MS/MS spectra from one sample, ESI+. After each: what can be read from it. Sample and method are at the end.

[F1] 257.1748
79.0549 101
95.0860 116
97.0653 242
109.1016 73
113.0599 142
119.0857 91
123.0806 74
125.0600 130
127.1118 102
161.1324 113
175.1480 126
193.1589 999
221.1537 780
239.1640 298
The ion is C14H25O4+. Estimated probability 1.00. Retention 4.1 min.
Annotated peaks: 79.0549: C6H7+ | 95.0860: C7H11+ | 97.0653: C6H9O+ | 109.1016: C8H13+ | 113.0599: C6H9O2+ | 119.0857: C9H11+ | 123.0806: C8H11O+ | 125.0600: C7H9O2+ | 127.1118: C8H15O+ | 161.1324: C12H17+ | 175.1480: C13H19+ | 193.1589: C13H21O+ | 221.1537: C14H21O2+ | 239.1640: C14H23O3+

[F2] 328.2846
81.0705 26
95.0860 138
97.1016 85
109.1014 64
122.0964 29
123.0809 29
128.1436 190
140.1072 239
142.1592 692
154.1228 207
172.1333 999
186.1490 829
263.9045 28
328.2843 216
The ion is C19H38NO3+. Estimated probability 0.99. Retention 4.8 min.
Annotated peaks: 95.0860: C7H11+ | 97.1016: C7H13+ | 109.1014: C8H13+ | 128.1436: C8H18N+ | 140.1072: C8H14NO+ | 142.1592: C9H20N+ | 154.1228: C9H16NO+ | 172.1333: C9H18NO2+ | 186.1490: C10H20NO2+ | 328.2843: C19H38NO3+ (precursor)

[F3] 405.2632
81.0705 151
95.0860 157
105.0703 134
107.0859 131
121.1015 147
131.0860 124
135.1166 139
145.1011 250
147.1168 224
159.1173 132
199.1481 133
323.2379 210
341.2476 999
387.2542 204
Level 3: related to the [M+H-2H2O]+ ion of Butaprost, CCCC1(C(O)CC=CC2C(O)CC(=O)C2CCCCCCC(=O)OC)CCC1, with +O2 (+31.9898 Da). 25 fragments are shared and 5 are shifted. That gives C24H37O5+. The scaffold is a hypothesis. Retention 5.2 min.
Annotated peaks: 81.0705: C6H9+ | 95.0860: C7H11+ | 105.0703: C8H9+ | 107.0859: C8H11+ | 131.0860: C10H11+ | 145.1011: C11H13+ | 147.1168: C11H15+ | 159.1173: C12H15+ | 199.1481: C15H19+ | 323.2379: C23H31O+ | 341.2476: C23H33O2+ | 387.2542: C24H35O4+

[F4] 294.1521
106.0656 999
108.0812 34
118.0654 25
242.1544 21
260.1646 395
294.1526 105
Likely formula C16H23NO2S ([M+H]+, ion C16H24NO2S+). Estimated probability 0.91. Retention 5.8 min.
Annotated peaks: 106.0656: C7H8N+ | 260.1646: C16H22NO2+ | 294.1526: C16H24NO2S+ (precursor)

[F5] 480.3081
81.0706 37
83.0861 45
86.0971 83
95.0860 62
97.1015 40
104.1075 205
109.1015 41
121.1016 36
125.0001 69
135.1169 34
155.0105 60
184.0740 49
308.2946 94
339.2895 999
Level 3: LPE 18:1 | C23H46NO7P | [M+H]+. The chain is known only by its carbons and double bonds. Retention 6.1 min.
Annotated peaks: 83.0861: C6H11+ | 95.0860: C7H11+ | 109.1015: C8H13+ | 155.0105: C3H8O5P+ | 308.2946: C20H38NO+ | 339.2895: C21H39O3+

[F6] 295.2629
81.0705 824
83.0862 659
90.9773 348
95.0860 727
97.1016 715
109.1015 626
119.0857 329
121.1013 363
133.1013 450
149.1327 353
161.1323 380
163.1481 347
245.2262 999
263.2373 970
The ion is C19H35O2+. Likely class: Fatty Acyls. Estimated probability 1.00. Retention 7.8 min.
Annotated peaks: 81.0705: C6H9+ | 83.0862: C6H11+ | 95.0860: C7H11+ | 97.1016: C7H13+ | 109.1015: C8H13+ | 119.0857: C9H11+ | 149.1327: C11H17+ | 161.1323: C12H17+ | 163.1481: C12H19+ | 245.2262: C18H29+ | 263.2373: C18H31O+

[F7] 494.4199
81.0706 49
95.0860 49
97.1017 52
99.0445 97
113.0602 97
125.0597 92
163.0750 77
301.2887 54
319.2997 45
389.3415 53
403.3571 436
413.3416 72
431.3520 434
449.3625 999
Best ion formula, uncertain: C30H56NO4+. Estimated probability 0.88. Retention 8.4 min.
Annotated peaks: 81.0706: C6H9+ | 95.0860: C7H11+ | 97.1017: C7H13+ | 99.0445: C5H7O2+ | 113.0602: C6H9O2+ | 125.0597: C7H9O2+ | 163.0750: C10H11O2+ | 301.2887: C22H37+ | 319.2997: C22H39O+ | 389.3415: C26H45O2+ | 403.3571: C27H47O2+ | 413.3416: C28H45O2+ | 431.3520: C28H47O3+ | 449.3625: C28H49O4+

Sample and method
Organism or sample type: Mus musculus
Mass spectrometer: Q Exactive
Sample metadata: material: feces; health: healthy; method: C18 reverse phase, ESI positive, Q Exactive, microflow; diet phase: returned to normal diet; extract: methanol-water (4:1); time: day 19; treatment: iron-supplemented diet (0.6% Fe)
Project: 09182020 Mouse diet study microflow
